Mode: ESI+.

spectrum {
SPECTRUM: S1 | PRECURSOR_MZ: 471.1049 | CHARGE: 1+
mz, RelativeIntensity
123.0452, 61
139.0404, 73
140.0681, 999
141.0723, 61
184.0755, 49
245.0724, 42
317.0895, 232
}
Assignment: Unknown. RT = 1.1 min

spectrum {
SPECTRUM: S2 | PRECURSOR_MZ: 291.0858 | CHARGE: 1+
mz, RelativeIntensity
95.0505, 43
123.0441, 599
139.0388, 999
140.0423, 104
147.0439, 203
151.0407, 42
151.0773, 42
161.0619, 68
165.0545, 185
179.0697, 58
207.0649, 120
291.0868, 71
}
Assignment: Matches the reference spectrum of epicatechin. Formula C15H14O6, ion [M+H]+, structure c1cc(C2Oc3cc(O)cc(O)c3CC2O)cc(O)c1O. The isomer 3`,4,4`,5,7-Pentahydroxyflavan (Oc1cc(O)c2c(c1)OC(c1ccc(O)c(O)c1)CC2O) fits about as well. (Phenylpropanoids and polyketides / Flavonoids). RT = 1.2 min.
Peak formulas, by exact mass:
  123.0441 C7H7O2+
  139.0388 C7H7O3+
  147.0439 C9H7O2+
  165.0545 C9H9O3+
  179.0697 C10H11O3+
  207.0649 C11H11O4+
  291.0868 C15H15O6+ precursor

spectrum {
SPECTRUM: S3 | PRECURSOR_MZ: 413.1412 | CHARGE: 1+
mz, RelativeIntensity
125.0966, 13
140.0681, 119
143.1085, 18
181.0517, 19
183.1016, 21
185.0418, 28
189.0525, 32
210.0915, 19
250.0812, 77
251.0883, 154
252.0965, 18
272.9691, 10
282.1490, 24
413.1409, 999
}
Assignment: Ion C17H26NaO10+, likely [M+Na]+ of C17H26O10; structure open. Estimated probability 0.96. RT = 0.9 min.
Peak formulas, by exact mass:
  183.1016 C10H15O3+
  185.0418 C6H10NaO5+
  189.0525 C9H10NaO3+
  250.0812 C11H15NaO5+•
  251.0883 C11H16NaO5+
  413.1409 C17H26NaO10+ precursor
Chance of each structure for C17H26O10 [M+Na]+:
  COc1cc(CC(O)CO)cc(OC)c1OC1OC(CO)C(O)C(O)C1O 0.48
  other 0.52

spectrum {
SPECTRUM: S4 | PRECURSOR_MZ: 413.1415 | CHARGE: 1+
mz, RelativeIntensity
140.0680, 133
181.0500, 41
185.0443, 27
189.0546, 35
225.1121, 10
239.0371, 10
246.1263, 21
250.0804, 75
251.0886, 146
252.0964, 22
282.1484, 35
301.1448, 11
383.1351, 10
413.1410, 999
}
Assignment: Ion C17H26NaO10+, likely [M+Na]+ of C17H26O10; structure open. Estimated probability 0.94. RT = 0.8 min.
Peak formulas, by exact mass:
  181.0500 C9H9O4+
  185.0443 C8H9O5+
  189.0546 C11H9O3+
  225.1121 C12H17O4+
  239.0371 C5H12NaO9+
  246.1263 C15H18O3+•
  250.0804 C11H15NaO5+•
  251.0886 C11H16NaO5+
  413.1410 C17H26NaO10+ precursor
Chance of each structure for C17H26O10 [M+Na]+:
  COc1cc(CC(O)CO)cc(OC)c1OC1OC(CO)C(O)C(O)C1O 0.50
  other 0.50

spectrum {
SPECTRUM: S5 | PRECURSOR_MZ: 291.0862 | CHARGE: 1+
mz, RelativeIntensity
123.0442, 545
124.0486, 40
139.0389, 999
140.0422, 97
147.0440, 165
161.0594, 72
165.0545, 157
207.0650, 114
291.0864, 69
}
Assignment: Neutral formula C15H14O6 ([M+H]+); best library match epicatechin, SMILES Oc1cc(O)c2c(c1)OC(c1ccc(O)c(O)c1)C(O)C2. Could also be 3`,4,4`,5,7-Pentahydroxyflavan (Oc1cc(O)c2c(c1)OC(c1ccc(O)c(O)c1)CC2O). RT = 1.0 min.
Peak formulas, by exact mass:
  123.0442 C7H7O2+
  139.0389 C7H7O3+
  147.0440 C9H7O2+
  161.0594 C10H9O2+
  165.0545 C9H9O3+
  207.0650 C11H11O4+
  291.0864 C15H15O6+ precursor

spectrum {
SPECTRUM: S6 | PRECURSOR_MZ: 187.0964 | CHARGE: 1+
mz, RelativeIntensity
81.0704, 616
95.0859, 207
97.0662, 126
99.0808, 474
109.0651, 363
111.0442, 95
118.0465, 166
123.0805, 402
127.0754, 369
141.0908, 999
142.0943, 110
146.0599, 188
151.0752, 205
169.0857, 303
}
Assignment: Ion C9H15O4+, likely [M+H]+ of C9H14O4; structure open. Estimated probability 0.93. RT = 0.9 min.
Peak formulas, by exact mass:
  81.0704 C6H9+
  95.0859 C7H11+
  99.0808 C6H11O+
  109.0651 C7H9O+
  111.0442 C6H7O2+
  127.0754 C7H11O2+
  141.0908 C8H13O2+
  151.0752 C9H11O2+
  169.0857 C9H13O3+

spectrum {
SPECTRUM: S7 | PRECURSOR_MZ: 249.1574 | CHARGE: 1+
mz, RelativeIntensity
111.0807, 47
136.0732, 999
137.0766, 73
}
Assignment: Composition C12H22N2NaO2+; not identified further. Estimated probability 0.99. RT = 1.1 min.
Peak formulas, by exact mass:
  111.0807 C7H11O+
  136.0732 C6H11NNaO+

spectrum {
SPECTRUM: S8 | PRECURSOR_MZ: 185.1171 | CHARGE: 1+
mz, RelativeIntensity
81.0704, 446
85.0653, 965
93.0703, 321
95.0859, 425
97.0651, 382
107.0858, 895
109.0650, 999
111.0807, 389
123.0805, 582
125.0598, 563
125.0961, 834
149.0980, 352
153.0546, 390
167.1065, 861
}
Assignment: Composition C10H17O3+; not identified further. Estimated probability 0.99. RT = 1.3 min.
Peak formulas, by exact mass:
  81.0704 C6H9+
  85.0653 C5H9O+
  93.0703 C7H9+
  95.0859 C7H11+
  97.0651 C6H9O+
  107.0858 C8H11+
  109.0650 C7H9O+
  111.0807 C7H11O+
  125.0598 C7H9O2+
  167.1065 C10H15O2+

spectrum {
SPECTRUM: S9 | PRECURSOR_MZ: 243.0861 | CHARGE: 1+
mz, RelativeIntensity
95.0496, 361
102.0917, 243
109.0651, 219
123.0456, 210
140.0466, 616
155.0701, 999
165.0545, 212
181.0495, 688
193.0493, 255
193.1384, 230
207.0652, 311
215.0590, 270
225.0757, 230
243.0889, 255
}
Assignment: Ion C11H15O6+, likely [M+H]+ of C11H14O6; structure open. Class: Organooxygen compounds. Estimated probability 0.94. RT = 1.3 min.
Peak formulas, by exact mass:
  95.0496 C6H7O+
  109.0651 C7H9O+
  140.0466 C7H8O3+•
  155.0701 C8H11O3+
  165.0545 C9H9O3+
  181.0495 C9H9O4+
  193.0493 C10H9O4+
  207.0652 C11H11O4+
  225.0757 C11H13O5+
  243.0889 C11H15O6+ precursor
Chance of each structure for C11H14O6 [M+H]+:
  2,3-dihydroxy-1-(4-hydroxy-3,5-dimethoxyphenyl)propan-1-one, COc1cc(C(=O)C(O)CO)cc(OC)c1O 0.48
  methyl 2-hydroxy-2-(4-hydroxy-3,5-dimethoxyphenyl)acetate, COC(=O)C(O)c1cc(OC)c(O)c(OC)c1 0.04
  other 0.48

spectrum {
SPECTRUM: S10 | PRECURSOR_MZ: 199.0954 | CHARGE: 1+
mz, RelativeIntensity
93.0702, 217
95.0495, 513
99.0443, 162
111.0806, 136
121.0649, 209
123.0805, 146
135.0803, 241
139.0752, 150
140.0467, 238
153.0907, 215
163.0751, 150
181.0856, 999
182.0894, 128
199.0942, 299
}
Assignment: Composition C10H15O4+; not identified further. Estimated probability 1.00. RT = 1.2 min.
Peak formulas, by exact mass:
  93.0702 C7H9+
  95.0495 C6H7O+
  99.0443 C5H7O2+
  111.0806 C7H11O+
  121.0649 C8H9O+
  139.0752 C8H11O2+
  140.0467 C7H8O3+•
  163.0751 C10H11O2+
  181.0856 C10H13O3+
  199.0942 C10H15O4+ precursor

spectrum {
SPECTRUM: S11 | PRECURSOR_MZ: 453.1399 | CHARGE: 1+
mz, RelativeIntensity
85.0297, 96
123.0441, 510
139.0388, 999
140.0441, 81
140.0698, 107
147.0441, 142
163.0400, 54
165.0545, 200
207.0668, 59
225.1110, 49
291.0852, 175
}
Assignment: Ion C21H25O11+, likely [M+H]+ of C21H24O11; structure open. Class: Flavonoids. Estimated probability 0.98. RT = 1.2 min.
Peak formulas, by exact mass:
  123.0441 C7H7O2+
  139.0388 C7H7O3+
  147.0441 C9H7O2+
  165.0545 C9H9O3+
  225.1110 C12H17O4+
  291.0852 C15H15O6+
Chance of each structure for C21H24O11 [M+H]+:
  Catechin 7-O-glucopyranoside, OCC1OC(Oc2cc(O)c3c(c2)OC(c2ccc(O)c(O)c2)C(O)C3)C(O)C(O)C1O 0.50
  Catechin-5-O-glucoside, OCC1OC(Oc2cc(O)cc3c2CC(O)C(c2ccc(O)c(O)c2)O3)C(O)C(O)C1O 0.17
  Catechin 4'-O-glucopyranoside, OCC1OC(Oc2ccc(C3Oc4cc(O)cc(O)c4CC3O)cc2O)C(O)C(O)C1O 0.07
  Catechin 3'-glucoside, OCC1OC(Oc2cc(C3Oc4cc(O)cc(O)c4CC3O)ccc2O)C(O)C(O)C1O 0.05
  other 0.21

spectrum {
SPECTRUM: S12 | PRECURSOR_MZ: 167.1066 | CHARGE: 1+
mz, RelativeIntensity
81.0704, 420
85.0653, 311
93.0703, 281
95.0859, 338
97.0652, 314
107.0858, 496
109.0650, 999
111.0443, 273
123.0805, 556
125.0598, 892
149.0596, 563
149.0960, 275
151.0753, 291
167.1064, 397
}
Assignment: Ion C10H15O2+, likely [M+H]+ of C10H14O2; structure open. Estimated probability 0.91. RT = 1.1 min.
Peak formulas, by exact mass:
  81.0704 C6H9+
  85.0653 C5H9O+
  93.0703 C7H9+
  95.0859 C7H11+
  97.0652 C6H9O+
  107.0858 C8H11+
  109.0650 C7H9O+
  111.0443 C6H7O2+
  125.0598 C7H9O2+
  151.0753 C9H11O2+
  167.1064 C10H15O2+ precursor

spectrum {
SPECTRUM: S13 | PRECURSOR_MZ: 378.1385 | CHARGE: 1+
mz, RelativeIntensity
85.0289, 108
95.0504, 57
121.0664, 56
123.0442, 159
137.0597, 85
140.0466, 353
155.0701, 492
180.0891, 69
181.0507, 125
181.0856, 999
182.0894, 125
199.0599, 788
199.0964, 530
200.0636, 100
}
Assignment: Glucosyringic acid, COc1cc(C(=O)O)cc(OC)c1OC1OC(CO)C(O)C(O)C1O or a close isomer (C15H20O10, [M+NH4]+). Class: Tannins. Estimated probability 0.93. RT = 1.1 min.
Peak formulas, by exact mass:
  85.0289 C4H5O2+
  123.0442 C7H7O2+
  137.0597 C8H9O2+
  140.0466 C7H8O3+•
  155.0701 C8H11O3+
  181.0856 C10H13O3+
  199.0599 C9H11O5+
  199.0964 C10H15O4+
Chance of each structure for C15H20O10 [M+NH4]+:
  Glucosyringic acid, COc1cc(C(=O)O)cc(OC)c1OC1OC(CO)C(O)C(O)C1O 0.35
  Benzoic acid + 1O, 2MeO, O-Hex, COc1cc(C(=O)OC2OC(CO)C(O)C(O)C2O)cc(OC)c1O 0.18
  other 0.47

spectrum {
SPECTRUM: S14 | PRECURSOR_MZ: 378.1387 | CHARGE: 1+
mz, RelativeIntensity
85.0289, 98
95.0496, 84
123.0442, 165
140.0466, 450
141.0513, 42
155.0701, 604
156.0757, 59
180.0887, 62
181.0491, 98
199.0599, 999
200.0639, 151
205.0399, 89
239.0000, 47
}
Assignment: Glucosyringic acid, COc1cc(C(=O)O)cc(OC)c1OC1OC(CO)C(O)C(O)C1O or a close isomer (C15H20O10, [M+NH4]+). Class: Tannins. Estimated probability 0.94. RT = 0.8 min.
Peak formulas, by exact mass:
  85.0289 C4H5O2+
  95.0496 C6H7O+
  123.0442 C7H7O2+
  140.0466 C7H8O3+•
  155.0701 C8H11O3+
  181.0491 C9H9O4+
  199.0599 C9H11O5+
Chance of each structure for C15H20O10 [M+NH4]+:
  Glucosyringic acid, COc1cc(C(=O)O)cc(OC)c1OC1OC(CO)C(O)C(O)C1O 0.40
  Benzoic acid + 1O, 2MeO, O-Hex, COc1cc(C(=O)OC2OC(CO)C(O)C(O)C2O)cc(OC)c1O 0.12
  other 0.48

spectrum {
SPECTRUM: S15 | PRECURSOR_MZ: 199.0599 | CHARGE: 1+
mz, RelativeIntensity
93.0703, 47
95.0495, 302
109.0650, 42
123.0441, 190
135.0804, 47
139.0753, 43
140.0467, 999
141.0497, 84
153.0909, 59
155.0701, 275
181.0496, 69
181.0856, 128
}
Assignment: Formula C9H10O5, ion [M+H]+. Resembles Syringic acid (COc1cc(C(=O)O)cc(OC)c1O) but not peak for peak; possibly an isomer. Co-elutes with S13, which gives this ion as a fragment: possibly formed in the source. RT = 1.1 min.
Peak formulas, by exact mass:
  95.0495 C6H7O+
  123.0441 C7H7O2+
  140.0467 C7H8O3+•
  155.0701 C8H11O3+
  181.0496 C9H9O4+

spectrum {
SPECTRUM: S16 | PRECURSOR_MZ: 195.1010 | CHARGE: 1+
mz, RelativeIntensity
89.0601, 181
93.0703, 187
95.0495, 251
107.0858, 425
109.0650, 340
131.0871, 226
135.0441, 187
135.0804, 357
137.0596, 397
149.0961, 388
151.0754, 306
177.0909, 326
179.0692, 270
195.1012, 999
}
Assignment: Composition C11H15O3+; not identified further. Estimated probability 1.00. RT = 1.2 min.
Peak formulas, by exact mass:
  93.0703 C7H9+
  95.0495 C6H7O+
  107.0858 C8H11+
  109.0650 C7H9O+
  135.0441 C8H7O2+
  137.0596 C8H9O2+
  151.0754 C9H11O2+
  177.0909 C11H13O2+
  195.1012 C11H15O3+ precursor

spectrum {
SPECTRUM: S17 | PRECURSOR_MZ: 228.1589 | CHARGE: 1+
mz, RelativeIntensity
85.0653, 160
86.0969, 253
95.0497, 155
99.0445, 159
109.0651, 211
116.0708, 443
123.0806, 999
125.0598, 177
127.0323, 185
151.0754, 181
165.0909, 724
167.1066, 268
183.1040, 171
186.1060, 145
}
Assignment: Composition C12H22NO3+; not identified further. Estimated probability 1.00. RT = 1.3 min.
Peak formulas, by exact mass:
  85.0653 C5H9O+
  95.0497 C6H7O+
  99.0445 C5H7O2+
  109.0651 C7H9O+
  125.0598 C7H9O2+
  151.0754 C9H11O2+
  165.0909 C10H13O2+
  167.1066 C10H15O2+

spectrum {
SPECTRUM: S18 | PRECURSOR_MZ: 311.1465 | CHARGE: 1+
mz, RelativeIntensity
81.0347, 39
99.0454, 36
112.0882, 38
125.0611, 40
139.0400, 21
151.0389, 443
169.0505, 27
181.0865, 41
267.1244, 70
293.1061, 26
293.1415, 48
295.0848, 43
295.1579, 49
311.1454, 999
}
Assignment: No confident match or formula. RT = 1.3 min

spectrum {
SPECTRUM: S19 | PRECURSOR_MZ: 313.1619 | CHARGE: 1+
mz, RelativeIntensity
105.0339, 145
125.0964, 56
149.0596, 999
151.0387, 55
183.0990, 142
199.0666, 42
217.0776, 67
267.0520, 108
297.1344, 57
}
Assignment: No annotation. RT = 0.9 min

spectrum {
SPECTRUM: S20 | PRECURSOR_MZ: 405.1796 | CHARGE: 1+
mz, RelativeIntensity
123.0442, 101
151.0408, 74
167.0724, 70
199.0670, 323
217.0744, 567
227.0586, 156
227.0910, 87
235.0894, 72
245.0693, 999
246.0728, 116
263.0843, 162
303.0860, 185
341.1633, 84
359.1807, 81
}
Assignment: Not annotated. RT = 0.9 min

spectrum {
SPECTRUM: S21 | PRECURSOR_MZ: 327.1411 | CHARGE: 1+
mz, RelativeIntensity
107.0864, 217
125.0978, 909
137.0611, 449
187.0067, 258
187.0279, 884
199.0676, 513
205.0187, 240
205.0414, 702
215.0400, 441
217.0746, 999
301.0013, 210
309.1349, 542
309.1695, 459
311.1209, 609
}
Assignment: Not annotated. RT = 0.9 min

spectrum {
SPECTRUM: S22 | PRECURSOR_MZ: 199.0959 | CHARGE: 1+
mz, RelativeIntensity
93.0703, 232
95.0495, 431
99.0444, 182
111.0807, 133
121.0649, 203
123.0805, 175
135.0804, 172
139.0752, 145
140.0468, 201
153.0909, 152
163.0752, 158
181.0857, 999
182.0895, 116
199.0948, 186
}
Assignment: Composition C10H15O4+; not identified further. Estimated probability 1.00. RT = 1.3 min.
Peak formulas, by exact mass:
  93.0703 C7H9+
  95.0495 C6H7O+
  99.0444 C5H7O2+
  111.0807 C7H11O+
  121.0649 C8H9O+
  139.0752 C8H11O2+
  140.0468 C7H8O3+•
  163.0752 C10H11O2+
  181.0857 C10H13O3+
  199.0948 C10H15O4+ precursor

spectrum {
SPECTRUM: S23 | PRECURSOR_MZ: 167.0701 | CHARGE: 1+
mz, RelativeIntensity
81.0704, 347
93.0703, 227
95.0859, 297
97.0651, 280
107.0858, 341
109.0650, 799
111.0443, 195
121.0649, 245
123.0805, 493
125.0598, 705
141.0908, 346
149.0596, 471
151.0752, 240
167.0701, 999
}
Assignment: Level 4: C9H11O3+. RT = 0.9 min.
Peak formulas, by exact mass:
  81.0704 C6H9+
  93.0703 C7H9+
  95.0859 C7H11+
  97.0651 C6H9O+
  109.0650 C7H9O+
  111.0443 C6H7O2+
  121.0649 C8H9O+
  125.0598 C7H9O2+
  149.0596 C9H9O2+
  167.0701 C9H11O3+ precursor

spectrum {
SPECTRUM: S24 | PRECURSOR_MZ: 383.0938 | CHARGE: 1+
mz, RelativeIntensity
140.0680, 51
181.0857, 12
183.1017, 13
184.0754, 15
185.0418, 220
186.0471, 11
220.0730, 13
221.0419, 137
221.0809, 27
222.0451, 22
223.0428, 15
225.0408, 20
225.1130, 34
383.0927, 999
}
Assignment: Ion C15H20NaO10+, likely [M+Na]+ of C15H20O10; structure open. Estimated probability 0.97. RT = 1.1 min.
Peak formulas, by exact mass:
  181.0857 C10H13O3+
  183.1017 C10H15O3+
  185.0418 C6H10NaO5+
  221.0419 C9H10NaO5+
  221.0809 C12H13O4+
  223.0428 C5H12NaO8+
  225.1130 C12H17O4+
  383.0927 C15H20NaO10+ precursor
Chance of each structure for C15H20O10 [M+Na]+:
  Benzoic acid + 1O, 2MeO, O-Hex, COc1cc(C(=O)OC2OC(CO)C(O)C(O)C2O)cc(OC)c1O 0.10
  Glucosyringic acid, COc1cc(C(=O)O)cc(OC)c1OC1OC(CO)C(O)C(O)C1O 0.08
  other 0.82

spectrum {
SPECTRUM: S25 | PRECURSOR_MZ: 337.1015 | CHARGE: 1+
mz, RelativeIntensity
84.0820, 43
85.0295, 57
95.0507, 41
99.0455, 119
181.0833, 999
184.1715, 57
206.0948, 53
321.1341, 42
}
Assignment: No annotation. RT = 1.2 min

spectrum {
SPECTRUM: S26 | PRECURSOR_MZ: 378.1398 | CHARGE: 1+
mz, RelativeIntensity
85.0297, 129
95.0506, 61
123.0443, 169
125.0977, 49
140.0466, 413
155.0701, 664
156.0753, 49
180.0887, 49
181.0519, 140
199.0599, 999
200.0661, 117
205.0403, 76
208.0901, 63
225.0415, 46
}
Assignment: Glucosyringic acid, COc1cc(C(=O)O)cc(OC)c1OC1OC(CO)C(O)C(O)C1O or a close isomer (C15H20O10, [M+NH4]+). Class: Tannins. Estimated probability 0.93. RT = 0.9 min.
Peak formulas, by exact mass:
  123.0443 C7H7O2+
  140.0466 C7H8O3+•
  155.0701 C8H11O3+
  181.0519 C12H7NO+•
  199.0599 C9H11O5+
Chance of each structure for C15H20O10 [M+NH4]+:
  Glucosyringic acid, COc1cc(C(=O)O)cc(OC)c1OC1OC(CO)C(O)C(O)C1O 0.40
  Benzoic acid + 1O, 2MeO, O-Hex, COc1cc(C(=O)OC2OC(CO)C(O)C(O)C2O)cc(OC)c1O 0.12
  other 0.48

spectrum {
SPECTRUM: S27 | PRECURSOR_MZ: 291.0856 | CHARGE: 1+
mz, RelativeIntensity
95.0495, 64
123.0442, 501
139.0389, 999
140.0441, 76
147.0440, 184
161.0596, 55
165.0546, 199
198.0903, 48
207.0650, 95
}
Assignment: Neutral formula C15H14O6 ([M+H]+); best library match epicatechin, SMILES Oc1cc(O)c2c(c1)OC(c1ccc(O)c(O)c1)C(O)C2. The spectrum does not separate it from 3`,4,4`,5,7-Pentahydroxyflavan (Oc1cc(O)c2c(c1)OC(c1ccc(O)c(O)c1)CC2O). RT = 0.9 min.
Peak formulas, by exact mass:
  95.0495 C6H7O+
  123.0442 C7H7O2+
  139.0389 C7H7O3+
  147.0440 C9H7O2+
  161.0596 C10H9O2+
  165.0546 C9H9O3+
  207.0650 C11H11O4+

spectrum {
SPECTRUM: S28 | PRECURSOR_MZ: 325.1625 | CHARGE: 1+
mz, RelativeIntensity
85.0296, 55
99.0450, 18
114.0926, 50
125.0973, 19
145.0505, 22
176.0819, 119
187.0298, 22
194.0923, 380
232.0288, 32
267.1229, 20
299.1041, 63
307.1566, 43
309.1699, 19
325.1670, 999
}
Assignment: Unknown. RT = 1.1 min

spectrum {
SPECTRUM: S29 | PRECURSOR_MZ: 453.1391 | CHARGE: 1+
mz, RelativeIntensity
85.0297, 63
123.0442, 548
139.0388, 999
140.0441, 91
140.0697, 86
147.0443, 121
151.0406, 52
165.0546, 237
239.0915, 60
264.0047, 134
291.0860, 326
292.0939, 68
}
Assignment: Ion C21H25O11+, likely [M+H]+ of C21H24O11; structure open. Class: Flavonoids. Estimated probability 0.98. RT = 0.8 min.
Peak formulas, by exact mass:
  123.0442 C7H7O2+
  139.0388 C7H7O3+
  147.0443 C9H7O2+
  165.0546 C9H9O3+
  239.0915 C12H15O5+
  291.0860 C15H15O6+
Chance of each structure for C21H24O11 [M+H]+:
  Catechin 7-O-glucopyranoside, OCC1OC(Oc2cc(O)c3c(c2)OC(c2ccc(O)c(O)c2)C(O)C3)C(O)C(O)C1O 0.50
  Catechin-5-O-glucoside, OCC1OC(Oc2cc(O)cc3c2CC(O)C(c2ccc(O)c(O)c2)O3)C(O)C(O)C1O 0.17
  Catechin 4'-O-glucopyranoside, OCC1OC(Oc2ccc(C3Oc4cc(O)cc(O)c4CC3O)cc2O)C(O)C(O)C1O 0.07
  Catechin 3'-glucoside, OCC1OC(Oc2cc(C3Oc4cc(O)cc(O)c4CC3O)ccc2O)C(O)C(O)C1O 0.05
  other 0.21

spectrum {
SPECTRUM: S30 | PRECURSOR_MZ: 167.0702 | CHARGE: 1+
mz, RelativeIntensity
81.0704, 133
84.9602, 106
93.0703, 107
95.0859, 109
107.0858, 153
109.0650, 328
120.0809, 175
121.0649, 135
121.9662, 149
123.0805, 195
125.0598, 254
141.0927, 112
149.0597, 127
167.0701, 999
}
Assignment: Formula only (level 4): ion C9H11O3+; adduct uncertain. RT = 0.8 min.
Peak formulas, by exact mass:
  81.0704 C6H9+
  93.0703 C7H9+
  95.0859 C7H11+
  109.0650 C7H9O+
  121.0649 C8H9O+
  125.0598 C7H9O2+
  149.0597 C9H9O2+
  167.0701 C9H11O3+ precursor

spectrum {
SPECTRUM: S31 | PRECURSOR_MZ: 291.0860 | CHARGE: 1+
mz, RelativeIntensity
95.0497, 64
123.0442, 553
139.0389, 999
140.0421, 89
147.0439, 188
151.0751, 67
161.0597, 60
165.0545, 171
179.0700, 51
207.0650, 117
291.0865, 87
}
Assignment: C15H14O6, seen as [M+H]+. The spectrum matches epicatechin, Oc1cc(O)c2c(c1)OC(c1ccc(O)c(O)c1)C(O)C2 (MSI level 2). Ambiguous: 3`,4,4`,5,7-Pentahydroxyflavan (Oc1cc(O)c2c(c1)OC(c1ccc(O)c(O)c1)CC2O) fits too. Class: Phenylpropanoids and polyketides / Flavonoids. RT = 1.3 min.
Peak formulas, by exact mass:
  95.0497 C6H7O+
  123.0442 C7H7O2+
  139.0389 C7H7O3+
  147.0439 C9H7O2+
  161.0597 C10H9O2+
  165.0545 C9H9O3+
  179.0700 C10H11O3+
  207.0650 C11H11O4+
  291.0865 C15H15O6+ precursor

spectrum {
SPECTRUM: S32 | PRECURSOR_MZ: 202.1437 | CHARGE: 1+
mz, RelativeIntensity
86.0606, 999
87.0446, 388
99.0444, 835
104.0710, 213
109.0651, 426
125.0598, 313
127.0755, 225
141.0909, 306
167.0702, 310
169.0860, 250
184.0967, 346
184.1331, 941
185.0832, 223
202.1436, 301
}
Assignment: Ion C10H20NO3+, likely [M+H]+ of C10H19NO3; structure open. Estimated probability 0.97. RT = 0.8 min.
Peak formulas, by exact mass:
  86.0606 C4H8NO+
  87.0446 C4H7O2+
  99.0444 C5H7O2+
  104.0710 C4H10NO2+
  109.0651 C7H9O+
  125.0598 C7H9O2+
  127.0755 C7H11O2+
  141.0909 C8H13O2+
  184.1331 C10H18NO2+
  202.1436 C10H20NO3+ precursor

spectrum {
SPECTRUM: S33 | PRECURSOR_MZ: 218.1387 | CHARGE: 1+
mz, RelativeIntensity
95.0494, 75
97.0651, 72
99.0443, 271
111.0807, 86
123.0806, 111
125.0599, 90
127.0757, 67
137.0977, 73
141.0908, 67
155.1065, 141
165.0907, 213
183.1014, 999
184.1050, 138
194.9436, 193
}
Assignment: Ion C10H20NO4+, likely [M+NH4]+ of C10H16O4; structure open. Estimated probability 0.97. RT = 1.3 min.
Peak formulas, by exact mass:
  95.0494 C6H7O+
  97.0651 C6H9O+
  99.0443 C5H7O2+
  111.0807 C7H11O+
  125.0599 C7H9O2+
  127.0757 C7H11O2+
  141.0908 C8H13O2+
  155.1065 C9H15O2+
  165.0907 C10H13O2+
  183.1014 C10H15O3+
Chance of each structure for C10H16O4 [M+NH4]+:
  6,9-dioxo-decanoic acid, CC(=O)CCC(=O)CCCCC(=O)O 0.17
  other 0.83

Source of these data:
Listed for the study as a whole: Homo sapiens, environmental samples
MS platform: Orbitrap (Q-Exactive)
Study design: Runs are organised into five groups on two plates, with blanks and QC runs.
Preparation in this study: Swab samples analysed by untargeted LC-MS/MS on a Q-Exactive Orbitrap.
Sample metadata: material: swab
